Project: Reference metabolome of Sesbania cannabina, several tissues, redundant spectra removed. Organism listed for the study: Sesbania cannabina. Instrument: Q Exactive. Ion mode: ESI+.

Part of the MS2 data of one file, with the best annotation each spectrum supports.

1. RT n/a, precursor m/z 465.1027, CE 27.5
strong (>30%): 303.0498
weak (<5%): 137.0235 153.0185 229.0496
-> C21H20O12, seen as [M+H]+. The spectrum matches Hyperoside, O=c1c(OC2OC(CO)C(O)C(O)C2O)c(-c2ccc(O)c(O)c2)oc2cc(O)cc(O)c12 (MSI level 2). Could also be Spiraeoside (O=c1c(O)c(-c2ccc(OC3OC(CO)C(O)C(O)C3O)c(O)c2)oc2cc(O)cc(O)c12).
Peaks:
  303.0498 C15H11O7+
  229.0496 C13H9O4+
  153.0185 C7H5O4+
  137.0235 C7H5O3+

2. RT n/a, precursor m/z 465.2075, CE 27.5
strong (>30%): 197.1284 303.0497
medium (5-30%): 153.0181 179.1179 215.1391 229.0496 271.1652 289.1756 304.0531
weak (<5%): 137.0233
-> Unknown.

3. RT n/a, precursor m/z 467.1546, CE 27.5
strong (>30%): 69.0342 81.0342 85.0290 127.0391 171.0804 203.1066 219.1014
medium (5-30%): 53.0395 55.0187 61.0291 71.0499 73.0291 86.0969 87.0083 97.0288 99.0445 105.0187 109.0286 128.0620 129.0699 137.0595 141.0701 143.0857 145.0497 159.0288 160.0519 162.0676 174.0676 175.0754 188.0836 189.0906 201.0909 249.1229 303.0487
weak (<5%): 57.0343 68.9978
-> C22H27O11+; most likely C22H26O11 as [M+H]+. No structure assigned. Confidence 0.71.
Peaks:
  219.1014 C13H15O3+
  203.1066 C13H15O2+
  201.0909 C13H13O2+
  189.0906 C12H13O2+
  188.0836 C12H12O2+•
  175.0754 C11H11O2+
  174.0676 C11H10O2+•
  171.0804 C12H11O+
  159.0288 C6H7O5+
  145.0497 C6H9O4+
  143.0857 C11H11+
  141.0701 C11H9+
  137.0595 C8H9O2+
  129.0699 C10H9+
  128.0620 C10H8+•
  127.0391 C6H7O3+
  109.0286 C6H5O2+
  105.0187 C3H5O4+
  99.0445 C5H7O2+
  97.0288 C5H5O2+
  87.0083 C3H3O3+
  85.0290 C4H5O2+
  81.0342 C5H5O+
  73.0291 C3H5O2+
  71.0499 C4H7O+
  69.0342 C4H5O+
  68.9978 C3HO2+
  61.0291 C2H5O2+
  57.0343 C3H5O+
  55.0187 C3H3O+
  53.0395 C4H5+

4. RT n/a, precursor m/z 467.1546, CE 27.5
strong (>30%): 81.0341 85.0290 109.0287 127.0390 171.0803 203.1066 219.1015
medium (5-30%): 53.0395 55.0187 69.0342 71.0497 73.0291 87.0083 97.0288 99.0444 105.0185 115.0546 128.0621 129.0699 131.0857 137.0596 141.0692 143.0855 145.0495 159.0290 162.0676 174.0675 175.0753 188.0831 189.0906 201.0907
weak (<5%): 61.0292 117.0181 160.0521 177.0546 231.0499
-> Composition C22H27O11+; not identified further. Confidence 0.99.
Peaks:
  231.0499 C9H11O7+
  219.1015 C13H15O3+
  203.1066 C13H15O2+
  201.0907 C13H13O2+
  189.0906 C12H13O2+
  188.0831 C12H12O2+•
  177.0546 C10H9O3+
  175.0753 C11H11O2+
  174.0675 C11H10O2+•
  171.0803 C12H11O+
  162.0676 C10H10O2+•
  159.0290 C6H7O5+
  145.0495 C6H9O4+
  143.0855 C11H11+
  141.0692 C11H9+
  137.0596 C8H9O2+
  131.0857 C10H11+
  129.0699 C10H9+
  128.0621 C10H8+•
  127.0390 C6H7O3+
  117.0181 C4H5O4+
  115.0546 C9H7+
  109.0287 C6H5O2+
  105.0185 C3H5O4+
  99.0444 C5H7O2+
  97.0288 C5H5O2+
  87.0083 C3H3O3+
  85.0290 C4H5O2+
  81.0341 C5H5O+
  73.0291 C3H5O2+
  71.0497 C4H7O+
  69.0342 C4H5O+
  61.0292 C2H5O2+
  55.0187 C3H3O+
  53.0395 C4H5+

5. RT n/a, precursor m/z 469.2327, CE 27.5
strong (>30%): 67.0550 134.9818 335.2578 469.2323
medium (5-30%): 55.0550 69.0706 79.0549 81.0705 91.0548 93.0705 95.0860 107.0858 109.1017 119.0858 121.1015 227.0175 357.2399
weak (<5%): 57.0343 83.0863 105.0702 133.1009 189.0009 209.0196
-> C22H39NaO7P+; most likely C22H39O7P as [M+Na]+. No structure assigned. Confidence 0.93.
Peaks:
  469.2323 precursor
  335.2578 C21H35O3+
  209.0196 C4H11NaO6P+
  134.9818 CH5NaO4P+
  133.1009 C10H13+
  121.1015 C9H13+
  119.0858 C9H11+
  109.1017 C8H13+
  107.0858 C8H11+
  105.0702 C8H9+
  95.0860 C7H11+
  93.0705 C7H9+
  91.0548 C7H7+
  83.0863 C6H11+
  81.0705 C6H9+
  79.0549 C6H7+
  69.0706 C5H9+
  67.0550 C5H7+
  57.0343 C3H5O+
  55.0550 C4H7+

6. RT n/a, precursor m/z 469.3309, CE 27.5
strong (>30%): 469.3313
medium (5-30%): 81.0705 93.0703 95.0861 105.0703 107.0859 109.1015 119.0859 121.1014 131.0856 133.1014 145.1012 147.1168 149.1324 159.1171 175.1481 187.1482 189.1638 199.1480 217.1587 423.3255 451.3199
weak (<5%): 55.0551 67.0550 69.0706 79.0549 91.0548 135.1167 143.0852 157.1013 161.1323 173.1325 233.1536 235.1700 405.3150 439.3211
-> Composition C30H45O4+; not identified further. Likely class: Prenol lipids. Confidence 1.00.
Peaks:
  469.3313 precursor
  451.3199 C30H43O3+ (H2O lost)
  439.3211 C29H43O3+ (CH2O lost)
  423.3255 C29H43O2+ (CH2O2 lost)
  405.3150 C29H41O+ (CH2O2 + H2O lost)
  235.1700 C15H23O2+
  233.1536 C15H21O2+
  217.1587 C15H21O+
  199.1480 C15H19+
  189.1638 C14H21+
  187.1482 C14H19+
  175.1481 C13H19+
  173.1325 C13H17+
  161.1323 C12H17+
  159.1171 C12H15+
  157.1013 C12H13+
  149.1324 C11H17+
  147.1168 C11H15+
  145.1012 C11H13+
  143.0852 C11H11+
  135.1167 C10H15+
  133.1014 C10H13+
  131.0856 C10H11+
  121.1014 C9H13+
  119.0859 C9H11+
  109.1015 C8H13+
  107.0859 C8H11+
  105.0703 C8H9+
  95.0861 C7H11+
  93.0703 C7H9+
  91.0548 C7H7+
  81.0705 C6H9+
  79.0549 C6H7+
  69.0706 C5H9+
  67.0550 C5H7+
  55.0551 C4H7+

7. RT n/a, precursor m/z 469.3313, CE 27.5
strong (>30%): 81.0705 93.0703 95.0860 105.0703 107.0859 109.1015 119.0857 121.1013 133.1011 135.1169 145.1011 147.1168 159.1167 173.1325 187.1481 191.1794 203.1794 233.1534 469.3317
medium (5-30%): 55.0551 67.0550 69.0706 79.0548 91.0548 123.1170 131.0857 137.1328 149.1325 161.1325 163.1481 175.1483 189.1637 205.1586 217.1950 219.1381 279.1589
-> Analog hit: 3-O-acetyl-11-hydroxy-beta-boswellic acid | CC(=O)OC1CCC2(C)C(CCC3(C)C2C(O)C=C2C4C(C)C(C)CCC4(C)CCC23C)C1(C)C(=O)O | [M+H-H2O]+ | delta -28.0313 | -C2H4. That gives C30H45O4+. The link is tentative.
Peaks:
  469.3317 precursor
  233.1534 C15H21O2+
  219.1381 C14H19O2+
  217.1950 C16H25+
  203.1794 C15H23+
  191.1794 C14H23+
  189.1637 C14H21+
  187.1481 C14H19+
  175.1483 C13H19+
  173.1325 C13H17+
  163.1481 C12H19+
  161.1325 C12H17+
  159.1167 C12H15+
  149.1325 C11H17+
  147.1168 C11H15+
  145.1011 C11H13+
  137.1328 C10H17+
  135.1169 C10H15+
  133.1011 C10H13+
  131.0857 C10H11+
  123.1170 C9H15+
  121.1013 C9H13+
  119.0857 C9H11+
  109.1015 C8H13+
  107.0859 C8H11+
  105.0703 C8H9+
  95.0860 C7H11+
  93.0703 C7H9+
  91.0548 C7H7+
  81.0705 C6H9+
  79.0548 C6H7+
  69.0706 C5H9+
  67.0550 C5H7+
  55.0551 C4H7+

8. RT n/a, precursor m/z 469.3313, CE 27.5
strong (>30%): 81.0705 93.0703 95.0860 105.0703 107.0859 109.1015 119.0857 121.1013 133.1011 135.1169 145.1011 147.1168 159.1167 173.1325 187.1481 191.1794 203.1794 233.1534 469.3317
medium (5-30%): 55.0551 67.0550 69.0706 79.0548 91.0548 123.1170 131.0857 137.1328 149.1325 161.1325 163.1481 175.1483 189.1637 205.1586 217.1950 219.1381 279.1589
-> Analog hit: 3-O-acetyl-11-hydroxy-beta-boswellic acid | CC(=O)OC1CCC2(C)C(CCC3(C)C2C(O)C=C2C4C(C)C(C)CCC4(C)CCC23C)C1(C)C(=O)O | [M+H-H2O]+ | delta -28.0313 | -C2H4. Ion formula C30H45O4+. The scaffold is a hypothesis.
Peaks:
  469.3317 precursor
  233.1534 C15H21O2+
  219.1381 C14H19O2+
  217.1950 C16H25+
  203.1794 C15H23+
  191.1794 C14H23+
  189.1637 C14H21+
  187.1481 C14H19+
  175.1483 C13H19+
  173.1325 C13H17+
  163.1481 C12H19+
  161.1325 C12H17+
  159.1167 C12H15+
  149.1325 C11H17+
  147.1168 C11H15+
  145.1011 C11H13+
  137.1328 C10H17+
  135.1169 C10H15+
  133.1011 C10H13+
  131.0857 C10H11+
  123.1170 C9H15+
  121.1013 C9H13+
  119.0857 C9H11+
  109.1015 C8H13+
  107.0859 C8H11+
  105.0703 C8H9+
  95.0860 C7H11+
  93.0703 C7H9+
  91.0548 C7H7+
  81.0705 C6H9+
  79.0548 C6H7+
  69.0706 C5H9+
  67.0550 C5H7+
  55.0551 C4H7+

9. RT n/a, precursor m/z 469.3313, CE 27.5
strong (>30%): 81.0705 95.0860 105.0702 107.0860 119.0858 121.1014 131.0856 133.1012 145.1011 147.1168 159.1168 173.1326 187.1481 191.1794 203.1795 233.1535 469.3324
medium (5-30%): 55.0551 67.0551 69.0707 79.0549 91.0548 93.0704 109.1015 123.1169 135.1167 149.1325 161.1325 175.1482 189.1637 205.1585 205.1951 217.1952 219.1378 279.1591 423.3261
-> Composition C30H45O4+; not identified further. Likely class: Prenol lipids. Confidence 1.00.
Peaks:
  469.3324 precursor
  423.3261 C29H43O2+ (CH2O2 lost)
  279.1591 C16H23O4+
  233.1535 C15H21O2+
  219.1378 C14H19O2+
  217.1952 C16H25+
  205.1951 C15H25+
  205.1585 C14H21O+
  203.1795 C15H23+
  191.1794 C14H23+
  189.1637 C14H21+
  187.1481 C14H19+
  175.1482 C13H19+
  173.1326 C13H17+
  161.1325 C12H17+
  159.1168 C12H15+
  149.1325 C11H17+
  147.1168 C11H15+
  145.1011 C11H13+
  135.1167 C10H15+
  133.1012 C10H13+
  131.0856 C10H11+
  123.1169 C9H15+
  121.1014 C9H13+
  119.0858 C9H11+
  109.1015 C8H13+
  107.0860 C8H11+
  105.0702 C8H9+
  95.0860 C7H11+
  93.0704 C7H9+
  91.0548 C7H7+
  81.0705 C6H9+
  79.0549 C6H7+
  69.0707 C5H9+
  67.0551 C5H7+
  55.0551 C4H7+

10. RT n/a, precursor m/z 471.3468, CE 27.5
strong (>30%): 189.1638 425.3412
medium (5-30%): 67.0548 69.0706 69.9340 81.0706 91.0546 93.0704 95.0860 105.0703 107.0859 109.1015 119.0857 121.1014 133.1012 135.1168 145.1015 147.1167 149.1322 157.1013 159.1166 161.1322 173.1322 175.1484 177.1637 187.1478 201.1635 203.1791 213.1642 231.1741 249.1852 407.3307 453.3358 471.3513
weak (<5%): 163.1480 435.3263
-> Composition C30H47O4+; not identified further. Likely class: Prenol lipids. Confidence 1.00.
Peaks:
  471.3513 precursor
  453.3358 C30H45O3+ (H2O lost)
  435.3263 C30H43O2+ (2 H2O lost)
  425.3412 C29H45O2+ (CH2O2 lost)
  407.3307 C29H43O+ (CH2O2 + H2O lost)
  249.1852 C16H25O2+
  231.1741 C16H23O+
  213.1642 C16H21+
  203.1791 C15H23+
  201.1635 C15H21+
  189.1638 C14H21+
  187.1478 C14H19+
  177.1637 C13H21+
  175.1484 C13H19+
  173.1322 C13H17+
  163.1480 C12H19+
  161.1322 C12H17+
  159.1166 C12H15+
  157.1013 C12H13+
  149.1322 C11H17+
  147.1167 C11H15+
  145.1015 C11H13+
  135.1168 C10H15+
  133.1012 C10H13+
  121.1014 C9H13+
  119.0857 C9H11+
  109.1015 C8H13+
  107.0859 C8H11+
  105.0703 C8H9+
  95.0860 C7H11+
  93.0704 C7H9+
  91.0546 C7H7+
  81.0706 C6H9+
  69.0706 C5H9+
  67.0548 C5H7+

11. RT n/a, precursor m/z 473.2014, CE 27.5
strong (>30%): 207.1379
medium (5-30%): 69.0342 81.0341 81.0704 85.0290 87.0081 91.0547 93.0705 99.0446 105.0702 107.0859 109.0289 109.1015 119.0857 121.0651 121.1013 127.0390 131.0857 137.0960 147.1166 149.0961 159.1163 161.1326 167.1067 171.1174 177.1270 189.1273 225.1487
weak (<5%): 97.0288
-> Composition C22H33O11+; not identified further. Confidence 0.98.
Peaks:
  225.1487 C13H21O3+
  207.1379 C13H19O2+
  189.1273 C13H17O+
  177.1270 C12H17O+
  171.1174 C13H15+
  167.1067 C10H15O2+
  161.1326 C12H17+
  159.1163 C12H15+
  149.0961 C10H13O+
  147.1166 C11H15+
  137.0960 C9H13O+
  131.0857 C10H11+
  127.0390 C6H7O3+
  121.1013 C9H13+
  121.0651 C8H9O+
  119.0857 C9H11+
  109.1015 C8H13+
  109.0289 C6H5O2+
  107.0859 C8H11+
  105.0702 C8H9+
  99.0446 C5H7O2+
  97.0288 C5H5O2+
  93.0705 C7H9+
  91.0547 C7H7+
  87.0081 C3H3O3+
  85.0290 C4H5O2+
  81.0704 C6H9+
  81.0341 C5H5O+
  69.0342 C4H5O+

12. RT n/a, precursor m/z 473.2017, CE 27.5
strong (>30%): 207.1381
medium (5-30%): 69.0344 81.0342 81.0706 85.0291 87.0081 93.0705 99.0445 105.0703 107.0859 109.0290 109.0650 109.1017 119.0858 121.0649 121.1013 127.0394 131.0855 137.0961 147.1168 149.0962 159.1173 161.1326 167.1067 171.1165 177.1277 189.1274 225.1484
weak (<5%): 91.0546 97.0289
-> Composition C22H33O11+; not identified further. Confidence 0.99.
Peaks:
  225.1484 C13H21O3+
  207.1381 C13H19O2+
  189.1274 C13H17O+
  177.1277 C12H17O+
  171.1165 C13H15+
  167.1067 C10H15O2+
  161.1326 C12H17+
  159.1173 C12H15+
  149.0962 C10H13O+
  147.1168 C11H15+
  137.0961 C9H13O+
  131.0855 C10H11+
  127.0394 C6H7O3+
  121.1013 C9H13+
  121.0649 C8H9O+
  119.0858 C9H11+
  109.1017 C8H13+
  109.0650 C7H9O+
  109.0290 C6H5O2+
  107.0859 C8H11+
  105.0703 C8H9+
  99.0445 C5H7O2+
  97.0289 C5H5O2+
  93.0705 C7H9+
  91.0546 C7H7+
  87.0081 C3H3O3+
  85.0291 C4H5O2+
  81.0706 C6H9+
  81.0342 C5H5O+
  69.0344 C4H5O+

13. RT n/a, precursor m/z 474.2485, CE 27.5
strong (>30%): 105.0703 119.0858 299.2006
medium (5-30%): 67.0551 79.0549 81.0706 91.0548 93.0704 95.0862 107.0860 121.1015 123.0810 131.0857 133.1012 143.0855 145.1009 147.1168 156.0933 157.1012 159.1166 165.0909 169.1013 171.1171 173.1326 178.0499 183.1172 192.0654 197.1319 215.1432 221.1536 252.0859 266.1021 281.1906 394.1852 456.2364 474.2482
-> Composition C26H36NO7+; not identified further. Confidence 0.98.
Peaks:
  474.2482 precursor
  394.1852 C20H28NO7+ (C6H8 lost)
  299.2006 C20H27O2+
  281.1906 C20H25O+
  266.1021 C13H16NO5+
  252.0859 C12H14NO5+
  221.1536 C14H21O2+
  215.1432 C15H19O+
  197.1319 C15H17+
  192.0654 C10H10NO3+
  183.1172 C14H15+
  178.0499 C9H8NO3+
  173.1326 C13H17+
  171.1171 C13H15+
  169.1013 C13H13+
  165.0909 C10H13O2+
  159.1166 C12H15+
  157.1012 C12H13+
  156.0933 C12H12+•
  147.1168 C11H15+
  145.1009 C11H13+
  143.0855 C11H11+
  133.1012 C10H13+
  131.0857 C10H11+
  123.0810 C8H11O+
  121.1015 C9H13+
  119.0858 C9H11+
  107.0860 C8H11+
  105.0703 C8H9+
  95.0862 C7H11+
  93.0704 C7H9+
  91.0548 C7H7+
  81.0706 C6H9+
  79.0549 C6H7+
  67.0551 C5H7+

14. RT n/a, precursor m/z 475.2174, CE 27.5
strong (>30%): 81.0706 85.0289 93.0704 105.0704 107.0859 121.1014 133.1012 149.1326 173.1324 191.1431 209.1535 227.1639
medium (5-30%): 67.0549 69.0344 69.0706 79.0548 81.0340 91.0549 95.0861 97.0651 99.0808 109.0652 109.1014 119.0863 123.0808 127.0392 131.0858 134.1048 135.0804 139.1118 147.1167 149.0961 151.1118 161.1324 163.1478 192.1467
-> Composition C22H35O11+; not identified further. Confidence 0.99.
Peaks:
  227.1639 C13H23O3+
  209.1535 C13H21O2+
  191.1431 C13H19O+
  173.1324 C13H17+
  163.1478 C12H19+
  161.1324 C12H17+
  151.1118 C10H15O+
  149.1326 C11H17+
  149.0961 C10H13O+
  147.1167 C11H15+
  139.1118 C9H15O+
  135.0804 C9H11O+
  133.1012 C10H13+
  131.0858 C10H11+
  127.0392 C6H7O3+
  123.0808 C8H11O+
  121.1014 C9H13+
  119.0863 C9H11+
  109.1014 C8H13+
  109.0652 C7H9O+
  107.0859 C8H11+
  105.0704 C8H9+
  99.0808 C6H11O+
  97.0651 C6H9O+
  95.0861 C7H11+
  93.0704 C7H9+
  91.0549 C7H7+
  85.0289 C4H5O2+
  81.0706 C6H9+
  81.0340 C5H5O+
  79.0548 C6H7+
  69.0706 C5H9+
  69.0344 C4H5O+
  67.0549 C5H7+

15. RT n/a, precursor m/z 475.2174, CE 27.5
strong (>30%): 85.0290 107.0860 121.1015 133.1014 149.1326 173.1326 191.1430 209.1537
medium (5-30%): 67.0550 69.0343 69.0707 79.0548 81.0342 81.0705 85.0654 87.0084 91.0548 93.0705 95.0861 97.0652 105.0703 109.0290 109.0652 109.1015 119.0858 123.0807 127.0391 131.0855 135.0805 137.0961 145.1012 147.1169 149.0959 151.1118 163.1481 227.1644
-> Composition C22H35O11+; not identified further. Confidence 0.98.
Peaks:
  227.1644 C13H23O3+
  209.1537 C13H21O2+
  191.1430 C13H19O+
  173.1326 C13H17+
  163.1481 C12H19+
  151.1118 C10H15O+
  149.1326 C11H17+
  149.0959 C10H13O+
  147.1169 C11H15+
  145.1012 C11H13+
  137.0961 C9H13O+
  135.0805 C9H11O+
  133.1014 C10H13+
  131.0855 C10H11+
  127.0391 C6H7O3+
  123.0807 C8H11O+
  121.1015 C9H13+
  119.0858 C9H11+
  109.1015 C8H13+
  109.0652 C7H9O+
  109.0290 C6H5O2+
  107.0860 C8H11+
  105.0703 C8H9+
  97.0652 C6H9O+
  95.0861 C7H11+
  93.0705 C7H9+
  91.0548 C7H7+
  87.0084 C3H3O3+
  85.0654 C5H9O+
  85.0290 C4H5O2+
  81.0705 C6H9+
  81.0342 C5H5O+
  79.0548 C6H7+
  69.0707 C5H9+
  69.0343 C4H5O+
  67.0550 C5H7+

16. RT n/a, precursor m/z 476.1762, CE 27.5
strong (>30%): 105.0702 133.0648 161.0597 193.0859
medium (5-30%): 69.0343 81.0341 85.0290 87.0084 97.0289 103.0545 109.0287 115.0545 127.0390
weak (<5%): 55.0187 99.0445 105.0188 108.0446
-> C20H30NO12+; most likely C20H26O12 as [M+NH4]+. No structure assigned. Likely class: Organooxygen compounds. Confidence 0.98.
Peaks:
  193.0859 C11H13O3+
  161.0597 C10H9O2+
  133.0648 C9H9O+
  127.0390 C6H7O3+
  115.0545 C9H7+
  109.0287 C6H5O2+
  105.0702 C8H9+
  105.0188 C3H5O4+
  103.0545 C8H7+
  99.0445 C5H7O2+
  97.0289 C5H5O2+
  87.0084 C3H3O3+
  85.0290 C4H5O2+
  81.0341 C5H5O+
  69.0343 C4H5O+
  55.0187 C3H3O+
Candidates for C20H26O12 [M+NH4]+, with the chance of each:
  COc1cc(C=CCO)cc(OC)c1OC1OC(COC(=O)CC(=O)O)C(O)C(O)C1O (in silico): 20%
  something else: 80%

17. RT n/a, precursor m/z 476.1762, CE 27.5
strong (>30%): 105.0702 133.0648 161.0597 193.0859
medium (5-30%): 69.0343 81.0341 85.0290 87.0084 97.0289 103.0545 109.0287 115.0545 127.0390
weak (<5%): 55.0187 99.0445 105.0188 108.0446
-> C20H30NO12+; most likely C20H26O12 as [M+NH4]+. No structure assigned. Likely class: Organooxygen compounds. Confidence 0.98.
Peaks:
  193.0859 C11H13O3+
  161.0597 C10H9O2+
  133.0648 C9H9O+
  127.0390 C6H7O3+
  115.0545 C9H7+
  109.0287 C6H5O2+
  105.0702 C8H9+
  105.0188 C3H5O4+
  103.0545 C8H7+
  99.0445 C5H7O2+
  97.0289 C5H5O2+
  87.0084 C3H3O3+
  85.0290 C4H5O2+
  81.0341 C5H5O+
  69.0343 C4H5O+
  55.0187 C3H3O+
Candidates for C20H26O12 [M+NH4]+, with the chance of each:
  COc1cc(C=CCO)cc(OC)c1OC1OC(COC(=O)CC(=O)O)C(O)C(O)C1O (in silico): 20%
  something else: 80%

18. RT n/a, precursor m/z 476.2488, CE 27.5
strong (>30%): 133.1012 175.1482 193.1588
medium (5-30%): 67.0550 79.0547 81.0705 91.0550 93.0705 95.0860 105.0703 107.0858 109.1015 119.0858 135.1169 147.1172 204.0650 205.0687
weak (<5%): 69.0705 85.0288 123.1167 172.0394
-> C22H38NO10+; most likely C22H34O10 as [M+NH4]+. No structure assigned. Confidence 0.95.
Peaks:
  204.0650 C11H10NO3+
  193.1588 C13H21O+
  175.1482 C13H19+
  172.0394 C10H6NO2+
  147.1172 C11H15+
  135.1169 C10H15+
  133.1012 C10H13+
  123.1167 C9H15+
  119.0858 C9H11+
  109.1015 C8H13+
  107.0858 C8H11+
  105.0703 C8H9+
  95.0860 C7H11+
  93.0705 C7H9+
  91.0550 C7H7+
  85.0288 C4H5O2+
  81.0705 C6H9+
  79.0547 C6H7+
  69.0705 C5H9+
  67.0550 C5H7+
